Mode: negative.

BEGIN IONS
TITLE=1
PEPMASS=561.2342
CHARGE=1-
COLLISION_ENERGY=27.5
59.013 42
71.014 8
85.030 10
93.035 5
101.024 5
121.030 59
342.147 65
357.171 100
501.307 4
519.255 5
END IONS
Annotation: C29H37O11-; most likely C29H38O11 as [M-H]-. No structure assigned. Estimated probability 0.98.
Peak formulas, by exact mass: m/z 59.013 C2H3O2-; m/z 71.014 C3H3O2-; m/z 85.030 C4H5O2-; m/z 93.035 C6H5O-; m/z 101.024 C4H5O3-; m/z 121.030 C7H5O2-; m/z 357.171 C21H25O5-

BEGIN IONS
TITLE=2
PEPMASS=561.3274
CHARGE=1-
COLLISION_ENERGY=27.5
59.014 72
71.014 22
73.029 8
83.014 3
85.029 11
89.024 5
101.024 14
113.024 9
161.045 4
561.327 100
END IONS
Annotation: Composition C28H49O11-; not identified further. Estimated probability 0.97.
Peak formulas, by exact mass: m/z 59.014 C2H3O2-; m/z 71.014 C3H3O2-; m/z 73.029 C3H5O2-; m/z 83.014 C4H3O2-; m/z 85.029 C4H5O2-; m/z 89.024 C3H5O3-; m/z 101.024 C4H5O3-; m/z 113.024 C5H5O3-; m/z 161.045 C6H9O5-; m/z 561.327 C28H49O11- (precursor)

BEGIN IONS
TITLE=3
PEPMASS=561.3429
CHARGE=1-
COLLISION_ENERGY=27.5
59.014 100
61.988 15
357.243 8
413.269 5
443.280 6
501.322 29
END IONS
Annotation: Composition C32H49O8-; not identified further. Estimated probability 0.96.
Peak formulas, by exact mass: m/z 59.014 C2H3O2-; m/z 501.322 C30H45O6- (loss of C2H4O2)

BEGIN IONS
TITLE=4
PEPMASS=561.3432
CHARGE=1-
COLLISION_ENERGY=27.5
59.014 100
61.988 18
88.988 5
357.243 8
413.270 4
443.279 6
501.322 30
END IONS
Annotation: Composition C32H49O8-; not identified further. Estimated probability 0.96.
Peak formulas, by exact mass: m/z 59.014 C2H3O2-; m/z 88.988 C2HO4-; m/z 413.270 C26H37O4-; m/z 501.322 C30H45O6- (loss of C2H4O2)

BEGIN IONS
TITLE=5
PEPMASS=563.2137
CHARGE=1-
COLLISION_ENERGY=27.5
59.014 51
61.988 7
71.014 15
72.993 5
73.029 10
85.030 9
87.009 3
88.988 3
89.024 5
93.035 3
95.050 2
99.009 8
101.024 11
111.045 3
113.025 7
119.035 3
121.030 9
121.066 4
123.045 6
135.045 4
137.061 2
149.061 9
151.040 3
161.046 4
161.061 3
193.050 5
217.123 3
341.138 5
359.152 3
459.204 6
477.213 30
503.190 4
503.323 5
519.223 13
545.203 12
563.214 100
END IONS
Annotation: Composition C28H35O12-; not identified further. Estimated probability 0.98.
Peak formulas, by exact mass: m/z 59.014 C2H3O2-; m/z 71.014 C3H3O2-; m/z 72.993 C2HO3-; m/z 73.029 C3H5O2-; m/z 85.030 C4H5O2-; m/z 87.009 C3H3O3-; m/z 88.988 C2HO4-; m/z 89.024 C3H5O3-; m/z 93.035 C6H5O-; m/z 95.050 C6H7O-; m/z 99.009 C4H3O3-; m/z 101.024 C4H5O3-; m/z 111.045 C6H7O2-; m/z 113.025 C5H5O3-; m/z 119.035 C4H7O4-; m/z 121.030 C7H5O2-; m/z 121.066 C8H9O-; m/z 123.045 C7H7O2-; m/z 135.045 C8H7O2-; m/z 137.061 C8H9O2-; m/z 149.061 C9H9O2-; m/z 151.040 C8H7O3-; m/z 161.046 C6H9O5-; m/z 161.061 C10H9O2-; m/z 193.050 C10H9O4-; m/z 217.123 C14H17O2-; m/z 359.152 C20H23O6-; m/z 459.204 C25H31O8-; m/z 477.213 C25H33O9- (loss of C3H2O3); m/z 545.203 C28H33O11- (loss of H2O); m/z 563.214 C28H35O12- (precursor)

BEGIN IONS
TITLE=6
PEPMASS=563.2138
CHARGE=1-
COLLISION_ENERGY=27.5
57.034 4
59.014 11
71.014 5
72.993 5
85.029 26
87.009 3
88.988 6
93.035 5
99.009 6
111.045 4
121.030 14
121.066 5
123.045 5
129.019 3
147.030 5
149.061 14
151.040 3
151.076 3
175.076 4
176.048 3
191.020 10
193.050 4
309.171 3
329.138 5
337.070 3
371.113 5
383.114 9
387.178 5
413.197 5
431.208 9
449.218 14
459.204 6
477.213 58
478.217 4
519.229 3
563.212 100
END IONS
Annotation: C28H35O12-; most likely C28H36O12 as [M-H]-. No structure assigned. Estimated probability 0.96.
Peak formulas, by exact mass: m/z 57.034 C3H5O-; m/z 59.014 C2H3O2-; m/z 71.014 C3H3O2-; m/z 72.993 C2HO3-; m/z 85.029 C4H5O2-; m/z 87.009 C3H3O3-; m/z 88.988 C2HO4-; m/z 93.035 C6H5O-; m/z 99.009 C4H3O3-; m/z 111.045 C6H7O2-; m/z 121.030 C7H5O2-; m/z 121.066 C8H9O-; m/z 123.045 C7H7O2-; m/z 129.019 C5H5O4-; m/z 147.030 C5H7O5-; m/z 149.061 C9H9O2-; m/z 151.040 C8H7O3-; m/z 151.076 C9H11O2-; m/z 175.076 C11H11O2-; m/z 191.020 C6H7O7-; m/z 309.171 C17H25O5-; m/z 383.114 C21H19O7-; m/z 413.197 C24H29O6-; m/z 431.208 C24H31O7-; m/z 449.218 C24H33O8-; m/z 459.204 C25H31O8-; m/z 477.213 C25H33O9- (loss of C3H2O3); m/z 563.212 C28H35O12- (precursor)

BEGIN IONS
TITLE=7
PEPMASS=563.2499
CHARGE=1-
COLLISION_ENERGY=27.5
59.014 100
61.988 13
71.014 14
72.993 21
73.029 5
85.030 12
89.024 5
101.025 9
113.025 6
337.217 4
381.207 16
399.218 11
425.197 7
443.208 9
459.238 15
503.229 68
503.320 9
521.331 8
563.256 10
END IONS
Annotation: Composition C29H39O11-; not identified further. Estimated probability 0.98.
Peak formulas, by exact mass: m/z 59.014 C2H3O2-; m/z 71.014 C3H3O2-; m/z 72.993 C2HO3-; m/z 73.029 C3H5O2-; m/z 85.030 C4H5O2-; m/z 89.024 C3H5O3-; m/z 101.025 C4H5O3-; m/z 113.025 C5H5O3-; m/z 381.207 C24H29O4-; m/z 399.218 C24H31O5-; m/z 425.197 C25H29O6-; m/z 443.208 C25H31O7-; m/z 503.229 C27H35O9- (loss of C2H4O2); m/z 563.256 C29H39O11- (precursor)

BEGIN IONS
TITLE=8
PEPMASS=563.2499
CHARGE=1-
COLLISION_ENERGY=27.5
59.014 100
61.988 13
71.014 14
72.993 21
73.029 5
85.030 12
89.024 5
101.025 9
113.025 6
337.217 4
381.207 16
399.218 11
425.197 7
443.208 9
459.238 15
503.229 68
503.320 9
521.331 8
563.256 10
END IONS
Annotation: Composition C29H39O11-; not identified further. Estimated probability 0.98.
Peak formulas, by exact mass: m/z 59.014 C2H3O2-; m/z 71.014 C3H3O2-; m/z 72.993 C2HO3-; m/z 73.029 C3H5O2-; m/z 85.030 C4H5O2-; m/z 89.024 C3H5O3-; m/z 101.025 C4H5O3-; m/z 113.025 C5H5O3-; m/z 381.207 C24H29O4-; m/z 399.218 C24H31O5-; m/z 425.197 C25H29O6-; m/z 443.208 C25H31O7-; m/z 503.229 C27H35O9- (loss of C2H4O2); m/z 563.256 C29H39O11- (precursor)

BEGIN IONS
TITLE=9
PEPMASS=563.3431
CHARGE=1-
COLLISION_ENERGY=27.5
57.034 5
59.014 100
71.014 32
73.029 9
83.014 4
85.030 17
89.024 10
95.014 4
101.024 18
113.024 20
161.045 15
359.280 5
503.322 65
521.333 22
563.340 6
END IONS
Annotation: Composition C28H51O11-; not identified further. Estimated probability 0.98.
Peak formulas, by exact mass: m/z 57.034 C3H5O-; m/z 59.014 C2H3O2-; m/z 71.014 C3H3O2-; m/z 73.029 C3H5O2-; m/z 83.014 C4H3O2-; m/z 85.030 C4H5O2-; m/z 89.024 C3H5O3-; m/z 95.014 C5H3O2-; m/z 101.024 C4H5O3-; m/z 113.024 C5H5O3-; m/z 161.045 C6H9O5-; m/z 503.322 C26H47O9- (loss of C2H4O2); m/z 563.340 C28H51O11- (precursor)

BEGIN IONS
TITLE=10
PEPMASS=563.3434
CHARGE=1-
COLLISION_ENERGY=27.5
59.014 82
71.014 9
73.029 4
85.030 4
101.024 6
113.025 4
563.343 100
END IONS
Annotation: Level 4: C28H51O11-.
Peak formulas, by exact mass: m/z 59.014 C2H3O2-; m/z 71.014 C3H3O2-; m/z 73.029 C3H5O2-; m/z 85.030 C4H5O2-; m/z 101.024 C4H5O3-; m/z 113.025 C5H5O3-; m/z 563.343 C28H51O11- (precursor)

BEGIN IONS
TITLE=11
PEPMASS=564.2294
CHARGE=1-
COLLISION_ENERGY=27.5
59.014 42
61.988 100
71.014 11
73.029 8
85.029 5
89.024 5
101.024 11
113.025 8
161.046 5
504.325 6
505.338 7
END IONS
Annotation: Level 4: C24H38NO14-.
Peak formulas, by exact mass: m/z 59.014 C2H3O2-; m/z 71.014 C3H3O2-; m/z 73.029 C3H5O2-; m/z 85.029 C4H5O2-; m/z 89.024 C3H5O3-; m/z 101.024 C4H5O3-; m/z 113.025 C5H5O3-; m/z 161.046 C6H9O5-

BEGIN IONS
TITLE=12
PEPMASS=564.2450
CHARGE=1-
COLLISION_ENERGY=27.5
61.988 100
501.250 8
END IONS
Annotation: Ion formula probably C28H38NO11-. Estimated probability 0.75.

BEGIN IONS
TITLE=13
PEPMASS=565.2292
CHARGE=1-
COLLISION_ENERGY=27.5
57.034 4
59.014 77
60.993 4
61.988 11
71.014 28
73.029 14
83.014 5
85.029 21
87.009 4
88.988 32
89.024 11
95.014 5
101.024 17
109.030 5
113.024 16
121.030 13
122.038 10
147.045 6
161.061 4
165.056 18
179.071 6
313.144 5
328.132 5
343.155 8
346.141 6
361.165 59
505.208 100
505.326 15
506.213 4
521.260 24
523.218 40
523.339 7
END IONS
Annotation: Composition C28H37O12-; not identified further. Estimated probability 1.00.
Peak formulas, by exact mass: m/z 57.034 C3H5O-; m/z 59.014 C2H3O2-; m/z 60.993 CHO3-; m/z 71.014 C3H3O2-; m/z 73.029 C3H5O2-; m/z 83.014 C4H3O2-; m/z 85.029 C4H5O2-; m/z 87.009 C3H3O3-; m/z 88.988 C2HO4-; m/z 89.024 C3H5O3-; m/z 95.014 C5H3O2-; m/z 101.024 C4H5O3-; m/z 109.030 C6H5O2-; m/z 113.024 C5H5O3-; m/z 121.030 C7H5O2-; m/z 122.038 C7H6O2-•; m/z 147.045 C9H7O2-; m/z 161.061 C10H9O2-; m/z 165.056 C9H9O3-; m/z 179.071 C10H11O3-; m/z 343.155 C20H23O5-; m/z 361.165 C20H25O6-; m/z 505.208 C26H33O10- (loss of C2H4O2)

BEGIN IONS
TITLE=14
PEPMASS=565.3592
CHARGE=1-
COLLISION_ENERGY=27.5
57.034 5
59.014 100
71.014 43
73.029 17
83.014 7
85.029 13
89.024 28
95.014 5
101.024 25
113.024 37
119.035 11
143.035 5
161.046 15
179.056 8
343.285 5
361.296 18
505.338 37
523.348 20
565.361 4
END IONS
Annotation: Composition C28H53O11-; not identified further. Class: Fatty Acyls. Estimated probability 0.98.
Peak formulas, by exact mass: m/z 57.034 C3H5O-; m/z 59.014 C2H3O2-; m/z 71.014 C3H3O2-; m/z 73.029 C3H5O2-; m/z 83.014 C4H3O2-; m/z 85.029 C4H5O2-; m/z 89.024 C3H5O3-; m/z 95.014 C5H3O2-; m/z 101.024 C4H5O3-; m/z 113.024 C5H5O3-; m/z 119.035 C4H7O4-; m/z 143.035 C6H7O4-; m/z 161.046 C6H9O5-; m/z 179.056 C6H11O6-; m/z 505.338 C26H49O9- (loss of C2H4O2); m/z 565.361 C28H53O11- (precursor)

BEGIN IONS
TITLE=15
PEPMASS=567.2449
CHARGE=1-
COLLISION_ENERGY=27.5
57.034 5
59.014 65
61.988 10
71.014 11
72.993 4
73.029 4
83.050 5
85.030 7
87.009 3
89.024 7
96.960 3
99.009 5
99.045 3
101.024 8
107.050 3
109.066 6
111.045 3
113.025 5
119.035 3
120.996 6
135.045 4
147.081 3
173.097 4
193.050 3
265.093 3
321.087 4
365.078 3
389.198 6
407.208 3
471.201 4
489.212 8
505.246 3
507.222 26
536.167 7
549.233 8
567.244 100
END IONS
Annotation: Composition C28H39O12-; not identified further. Estimated probability 0.93.
Peak formulas, by exact mass: m/z 57.034 C3H5O-; m/z 59.014 C2H3O2-; m/z 71.014 C3H3O2-; m/z 72.993 C2HO3-; m/z 73.029 C3H5O2-; m/z 83.050 C5H7O-; m/z 85.030 C4H5O2-; m/z 87.009 C3H3O3-; m/z 89.024 C3H5O3-; m/z 99.009 C4H3O3-; m/z 99.045 C5H7O2-; m/z 101.024 C4H5O3-; m/z 107.050 C7H7O-; m/z 109.066 C7H9O-; m/z 111.045 C6H7O2-; m/z 113.025 C5H5O3-; m/z 119.035 C4H7O4-; m/z 135.045 C8H7O2-; m/z 147.081 C10H11O-; m/z 173.097 C12H13O-; m/z 265.093 C10H17O8-; m/z 389.198 C22H29O6-; m/z 407.208 C22H31O7-; m/z 505.246 C27H37O9- (loss of CH2O3); m/z 567.244 C28H39O12- (precursor)

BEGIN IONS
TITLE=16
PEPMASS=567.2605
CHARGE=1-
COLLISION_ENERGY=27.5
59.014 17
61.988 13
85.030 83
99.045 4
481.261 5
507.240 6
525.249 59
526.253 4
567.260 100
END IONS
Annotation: Composition C32H39O9-; not identified further. Estimated probability 0.98.
Peak formulas, by exact mass: m/z 59.014 C2H3O2-; m/z 85.030 C4H5O2-; m/z 99.045 C5H7O2-; m/z 481.261 C29H37O6- (loss of C3H2O3); m/z 507.240 C30H35O7- (loss of C2H4O2); m/z 525.249 C30H37O8- (loss of C2H2O); m/z 567.260 C32H39O9- (precursor)

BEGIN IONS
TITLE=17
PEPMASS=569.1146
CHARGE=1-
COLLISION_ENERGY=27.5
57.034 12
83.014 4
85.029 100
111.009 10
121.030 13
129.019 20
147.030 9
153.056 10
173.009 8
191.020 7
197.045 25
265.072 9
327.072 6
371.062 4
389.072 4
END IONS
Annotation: C24H25O16-; most likely C24H26O16 as [M-H]-. No structure assigned. Estimated probability 1.00.
Ranked candidates for C24H26O16 [M-H]-: COc1cc(C(=O)OC(C(=O)O)C(O)C(O)C(OC(=O)c2cc(OC)c(O)c(OC)c2)C(=O)O)cc(OC)c1O (in silico) 0.15; something else 0.85
Peak formulas, by exact mass: m/z 57.034 C3H5O-; m/z 83.014 C4H3O2-; m/z 85.029 C4H5O2-; m/z 111.009 C5H3O3-; m/z 121.030 C7H5O2-; m/z 129.019 C5H5O4-; m/z 147.030 C5H7O5-; m/z 153.056 C8H9O3-; m/z 173.009 C6H5O6-; m/z 191.020 C6H7O7-; m/z 197.045 C9H9O5-; m/z 265.072 C13H13O6-; m/z 371.062 C15H15O11-

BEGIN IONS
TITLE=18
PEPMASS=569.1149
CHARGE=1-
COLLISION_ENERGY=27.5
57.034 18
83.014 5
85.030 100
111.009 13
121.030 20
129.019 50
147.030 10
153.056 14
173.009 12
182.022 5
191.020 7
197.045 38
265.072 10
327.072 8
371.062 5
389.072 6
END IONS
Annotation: C24H25O16-; most likely C24H26O16 as [M-H]-. No structure assigned. Estimated probability 1.00.
Ranked candidates for C24H26O16 [M-H]-: COc1cc(C(=O)OC(C(=O)O)C(O)C(O)C(OC(=O)c2cc(OC)c(O)c(OC)c2)C(=O)O)cc(OC)c1O (in silico) 0.15; something else 0.85
Peak formulas, by exact mass: m/z 57.034 C3H5O-; m/z 83.014 C4H3O2-; m/z 85.030 C4H5O2-; m/z 111.009 C5H3O3-; m/z 121.030 C7H5O2-; m/z 129.019 C5H5O4-; m/z 147.030 C5H7O5-; m/z 153.056 C8H9O3-; m/z 173.009 C6H5O6-; m/z 191.020 C6H7O7-; m/z 197.045 C9H9O5-; m/z 265.072 C13H13O6-

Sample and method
Species named by the depositors: Melia azedarach
Mass spectrometer: Q Exactive
Project: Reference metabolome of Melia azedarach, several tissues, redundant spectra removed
